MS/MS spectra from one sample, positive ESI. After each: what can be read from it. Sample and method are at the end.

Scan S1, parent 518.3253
(86.0968) 0.183 C5H12N+,
(104.1072) 0.441 C5H14NO+,
(109.1026) 0.037,
(124.9989) 0.124,
(146.9820) 0.730 C2H5NaO4P+,
(184.0737) 1.000,
(185.0763) 0.067,
(257.2469) 0.053,
(313.2737) 0.727 C19H37O3+,
(314.2765) 0.134,
(459.2486) 0.381 C21H41NaO7P+ (loss of C3H9N),
(460.2520) 0.106,
(502.3268) 0.046,
(518.3188) 0.097 C24H50NNaO7P+ (precursor)
Composition C24H50NNaO7P+; not identified further. Confidence 1.00. It comes off at 6.4 min.

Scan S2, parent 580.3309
(148.0038) 0.967,
(150.0006) 0.045,
(401.2803) 0.051,
(418.3072) 0.044,
(526.2948) 1.000,
(527.2958) 0.441,
(528.2985) 0.112,
(544.3073) 0.372,
(545.3043) 0.107,
(546.3047) 0.043,
(562.3174) 0.294 C29H49NNaO6S+ (loss of H2O),
(563.3203) 0.110,
(564.3119) 0.060,
(580.3262) 0.147 C29H51NNaO7S+ (precursor)
Likely formula C29H51NO7S ([M+Na]+, ion C29H51NNaO7S+). Likely class: Steroids and steroid derivatives. Confidence 0.98. It comes off at 5.0 min.
Possible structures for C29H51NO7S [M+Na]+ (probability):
CC(CCCC(C)C1CCC2C3C(O)CC4CC(O)CCC4(C)C3CC(O)C12C)C(=O)NCCS(=O)(=O)O 0.30
not listed 0.70

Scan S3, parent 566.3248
(86.0971) 0.050 C5H12N+,
(104.1069) 0.024,
(125.0011) 0.025,
(146.9821) 0.116 C2H5NaO4P+,
(184.0732) 1.000,
(185.0775) 0.048,
(361.2758) 0.053 C23H37O3+,
(383.2530) 0.053,
(507.2497) 0.126 C25H41NaO7P+ (loss of C3H9N),
(508.2562) 0.034
Composition C28H50NNaO7P+; not identified further. Confidence 1.00. It comes off at 6.2 min.

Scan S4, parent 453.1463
(178.0764) 0.130,
(180.0819) 0.204 C13H10N+,
(181.0863) 0.063,
(190.0641) 0.118 C8H13ClNO2+,
(191.0725) 0.057,
(205.0730) 0.050 C9H9N4O2+,
(206.0831) 0.151,
(207.0915) 1.000 C14H11N2+,
(208.0966) 0.108,
(235.0977) 0.271 C14H11N4+
Composition C22H22ClN6O3+; not identified further. Confidence 0.93. It comes off at 4.2 min.

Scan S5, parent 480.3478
(71.0724) 0.046,
(86.0978) 0.405,
(98.9861) 0.069,
(104.1075) 1.000 C5H14NO+,
(105.1094) 0.030,
(124.9999) 0.524 C2H6O4P+,
(126.0029) 0.030,
(166.0629) 0.182 C5H13NO3P+,
(181.0274) 0.280,
(184.0740) 0.779,
(240.1013) 0.264,
(241.1059) 0.029,
(339.2893) 0.108 C21H39O3+,
(480.3472) 0.493 C24H51NO6P+ (precursor)
Likely formula C24H50NO6P ([M+H]+, ion C24H51NO6P+). Likely class: Glycerophospholipids. Confidence 0.98. It comes off at 6.7 min.

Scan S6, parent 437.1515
(153.0685) 0.084 C6H14ClO2+,
(178.0764) 0.177,
(179.0840) 0.043,
(180.0806) 0.477 C13H10N+,
(181.0836) 0.048,
(190.0645) 0.372 C14H8N+,
(191.0711) 0.105,
(192.0700) 0.152 C12H13Cl+•,
(205.0740) 0.039 C8H14ClN2O2+,
(206.0830) 0.291,
(207.0919) 1.000 C14H11N2+,
(208.0945) 0.179,
(235.0985) 0.197 C14H11N4+ (*Cc1ccc(-c2ccccc2-c2nn[nH]n2)cc1),
(236.1034) 0.037
[M+H]+, C22H21ClN6O2, CCCCc1nc(Cl)c(C(=O)O)n1Cc1ccc(-c2ccccc2-c2nn[nH]n2)cc1, Losartan carboxylic acid [level 2]. It comes off at 5.2 min.

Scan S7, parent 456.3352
(81.0707) 0.099 C6H9+,
(85.0289) 1.000 C4H5O2+,
(86.0311) 0.102,
(95.0857) 0.107 C7H11+,
(109.1029) 0.095,
(121.1020) 0.257 C9H13+,
(131.0873) 0.074,
(135.1176) 0.160 C10H15+,
(144.1010) 0.216,
(149.1313) 0.118,
(277.2161) 0.239 C18H29O2+,
(278.2195) 0.111,
(379.2452) 0.122,
(456.3333) 0.651 C25H46NO6+ (precursor)
Lipid: CAR 18:2;O2 (C25H45NO6, [M+H]+). It comes off at 5.5 min.

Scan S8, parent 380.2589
(68.0575) 0.028,
(79.0547) 0.045 C6H7+,
(82.0655) 0.200 C5H8N+,
(93.0684) 0.028,
(95.0847) 0.038,
(96.0820) 0.046,
(109.0951) 0.037,
(262.2567) 0.088,
(264.2693) 1.000,
(265.2720) 0.147,
(268.9780) 0.032
SPBP 18:1;O2, C18H38NO5P, [M+H]+ (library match). It comes off at 5.8 min.

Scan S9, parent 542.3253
(81.0707) 0.035,
(86.0969) 0.107 C5H12N+,
(95.0846) 0.044,
(104.1065) 0.070 C5H14NO+,
(109.1007) 0.032,
(146.9817) 1.000 C2H5NaO4P+,
(184.0735) 0.132,
(240.1004) 0.080,
(337.2744) 0.578 C21H37O3+,
(338.2770) 0.120,
(359.2574) 0.059,
(483.2484) 0.529 C23H41NaO7P+ (loss of C3H9N),
(484.2494) 0.132,
(542.3212) 0.148 C26H50NNaO7P+ (precursor)
Likely formula C26H50NO7P ([M+Na]+, ion C26H50NNaO7P+). Confidence 0.96. It comes off at 6.2 min.

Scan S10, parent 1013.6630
(104.1071) 0.301 C5H14NO+,
(459.2491) 0.084,
(496.3477) 0.066,
(510.3610) 0.030,
(518.3233) 1.000,
(519.3234) 0.201,
(520.3316) 0.035,
(568.3525) 0.023,
(569.3372) 0.022,
(1013.6552) 0.347 C48H100N2NaO14P2+ (precursor)
Composition C48H100N2NaO14P2+; not identified further. Likely class: Glycerophospholipids. Confidence 0.99. It comes off at 6.5 min.

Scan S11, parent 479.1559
(119.0097) 0.568 C5H4NaO2+,
(285.1096) 0.225 C15H18NaO4+,
(303.1190) 0.217,
(319.0879) 0.122,
(345.1342) 0.102 C19H21O6+,
(351.1128) 0.104,
(379.1130) 0.107,
(381.1320) 0.322,
(382.1298) 0.140,
(399.1417) 0.742 C20H24NaO7+ (loss of CH4O4),
(400.1447) 0.178,
(461.1402) 0.302,
(462.1397) 0.126,
(479.1510) 1.000 C21H28NaO11+ (precursor)
Composition C21H28NaO11+; not identified further. Confidence 0.93. It comes off at 4.4 min.

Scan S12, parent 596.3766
(86.1021) 0.054,
(104.1076) 0.449 C5H14NO+,
(105.1090) 0.072,
(119.0883) 0.045,
(166.0607) 0.066,
(184.0725) 1.000,
(258.1084) 0.090,
(307.1528) 0.044,
(324.9017) 0.049,
(578.3660) 0.181,
(596.3748) 0.339 C32H55NO7P+ (precursor)
Lipid: LPC 24:6 (C32H54NO7P, [M+H]+). It comes off at 6.7 min.

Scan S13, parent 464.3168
(107.0850) 0.071 C8H11+,
(159.1403) 0.091,
(292.2993) 1.000 C20H38N+,
(310.3108) 0.245 C20H40NO+,
(391.2832) 0.113,
(446.3052) 0.070 C23H45NO5P+ (loss of H2O),
(461.2959) 0.080,
(464.3099) 0.255 C23H47NO6P+ (precursor)
[M+H]+ of LPE O-18:2, C23H46NO6P. Confidence 0.91. It comes off at 6.8 min.

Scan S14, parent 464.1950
(112.0745) 0.026,
(115.0538) 0.029,
(137.0596) 0.259 C8H9O2+,
(138.0649) 0.024,
(143.0496) 0.043 C10H7O+,
(147.0786) 0.024,
(160.0533) 0.040,
(171.0440) 0.048 C11H7O2+,
(203.0709) 1.000 C12H11O3+,
(204.0735) 0.112,
(205.0753) 0.042,
(288.1605) 0.859 C17H22NO3+,
(289.1628) 0.192,
(464.1933) 0.037 C23H30NO9+ (precursor)
Likely formula C23H29NO9 ([M+H]+, ion C23H30NO9+). Likely class: Organooxygen compounds. Confidence 0.97. It comes off at 4.0 min.
Possible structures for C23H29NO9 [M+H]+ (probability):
COc1cc(C=CC=CC(=O)N2CCCCC2)ccc1OC1OC(C(=O)O)C(O)C(O)C1O (in silico) 0.21
COc1ccc(C=CC=CC(=O)N2CCCCC2)cc1OC1OC(C(=O)O)C(O)C(O)C1O (in silico) 0.03
not listed 0.76

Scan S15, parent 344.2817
(85.0287) 1.000 C4H5O2+,
(109.1014) 0.077 C8H13+,
(144.1002) 0.142,
(145.0396) 0.072,
(275.0493) 0.390,
(275.9247) 0.052,
(276.0403) 0.050
Composition C19H38NO4+; not identified further. Confidence 1.00. It comes off at 5.6 min.

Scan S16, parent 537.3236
(85.0283) 0.375 C4H5O2+,
(126.0224) 0.346 C2H8NO3S+,
(144.1019) 0.079 C7H14NO2+,
(205.1964) 0.124 C15H25+,
(223.2061) 0.076 C15H27O+,
(269.2113) 0.094 C16H29O3+,
(287.2228) 0.110 C16H31O4+,
(325.2352) 0.188 C14H33N2O6+,
(376.2147) 0.095 C18H34NO5S+,
(411.3252) 0.156,
(412.3055) 1.000 C23H42NO5+,
(413.3109) 0.285,
(414.3091) 0.071,
(537.3221) 0.972 C25H49N2O8S+ (precursor)
Likely formula C25H48N2O8S ([M+H]+, ion C25H49N2O8S+). Likely class: Fatty Acyls. Confidence 0.92. It comes off at 4.6 min.
Possible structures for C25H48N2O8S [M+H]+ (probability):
C[N+](C)(C)CC(CC(=O)[O-])OC(=O)CCCCCCCCCCCCCCC(=O)NCCS(=O)(=O)O (in silico) 0.22
not listed 0.78

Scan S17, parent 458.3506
(81.0714) 0.080,
(85.0287) 1.000 C4H5O2+,
(86.0321) 0.067,
(95.0848) 0.060 C7H11+,
(97.0671) 0.047,
(109.1011) 0.054 C8H13+,
(139.1116) 0.057 C9H15O+,
(144.1013) 0.105 C7H14NO2+,
(233.2268) 0.083 C17H29+,
(251.2368) 0.052 C17H31O+,
(279.2299) 0.048,
(297.2421) 0.075 C18H33O3+,
(315.2539) 0.108 C18H35O4+,
(458.3474) 0.597 C25H48NO6+ (precursor)
CAR 18:1;O2, C25H47NO6, [M+H]+; acylcarnitine by its class-specific fragments. It comes off at 5.7 min.

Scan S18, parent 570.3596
(86.0974) 0.054 C5H12N+,
(104.1071) 0.469 C5H14NO+,
(105.1092) 0.022,
(125.0001) 0.058 C2H6O4P+,
(146.9818) 0.030,
(184.0731) 1.000,
(185.0774) 0.052,
(258.1111) 0.028,
(570.3550) 0.214 C30H53NO7P+ (precursor)
Likely formula C30H52NO7P ([M+H]+, ion C30H53NO7P+). Confidence 0.98. It comes off at 6.4 min.

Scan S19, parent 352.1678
(100.9755) 0.047,
(103.0541) 0.091 C8H7+,
(118.0637) 0.068,
(120.0811) 1.000 C8H10N+,
(121.0844) 0.104,
(130.0658) 0.135 C9H8N+,
(132.0787) 0.067,
(144.0798) 0.106,
(146.0602) 0.383 C9H8NO+,
(147.0636) 0.088,
(159.0907) 0.116,
(170.0592) 0.076,
(188.0708) 0.540 C11H10NO2+,
(189.0750) 0.051
Level 3: C20H21N3O3 | [M+H]+ | H-phe-trp-oh or isomer | NC(Cc1ccccc1)C(=O)NC(Cc1c[nH]c2ccccc12)C(=O)O. It comes off at 3.3 min.

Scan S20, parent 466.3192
(158.0814) 0.332 C7H12NO3+ (*C(C)CCC(O)=NCC(=O)O),
(159.1168) 0.175 C12H15+,
(199.1487) 0.262 C15H19+,
(209.1327) 0.429 C16H17+,
(211.1482) 0.210 C16H19+,
(213.1633) 0.333 C16H21+,
(227.1432) 0.523 C16H19O+,
(227.1789) 0.263 C17H23+,
(319.2427) 0.461 C24H31+,
(320.2460) 0.159,
(337.2530) 1.000 C24H33O+,
(338.2560) 0.248,
(412.2834) 0.974 C23H40O6+•,
(413.2875) 0.342
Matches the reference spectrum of glycocholic acid. Formula C26H43NO6, ion [M+H]+, structure C1(O)CCC2(C)C(C1)CC(O)C1C2CC(O)C2(C)C(C(C)CCC(O)=NCC(=O)O)CCC12. It comes off at 4.8 min.

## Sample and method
Species: Homo sapiens
MS platform: maXis
Preparation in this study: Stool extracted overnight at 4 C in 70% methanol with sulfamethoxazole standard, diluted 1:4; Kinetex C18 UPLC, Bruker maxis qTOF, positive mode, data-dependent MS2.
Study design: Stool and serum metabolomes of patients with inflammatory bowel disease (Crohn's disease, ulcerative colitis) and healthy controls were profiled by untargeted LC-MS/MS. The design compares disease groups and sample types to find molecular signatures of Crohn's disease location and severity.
Material: blood serum
Clinical group: inflammatory bowel disease
Data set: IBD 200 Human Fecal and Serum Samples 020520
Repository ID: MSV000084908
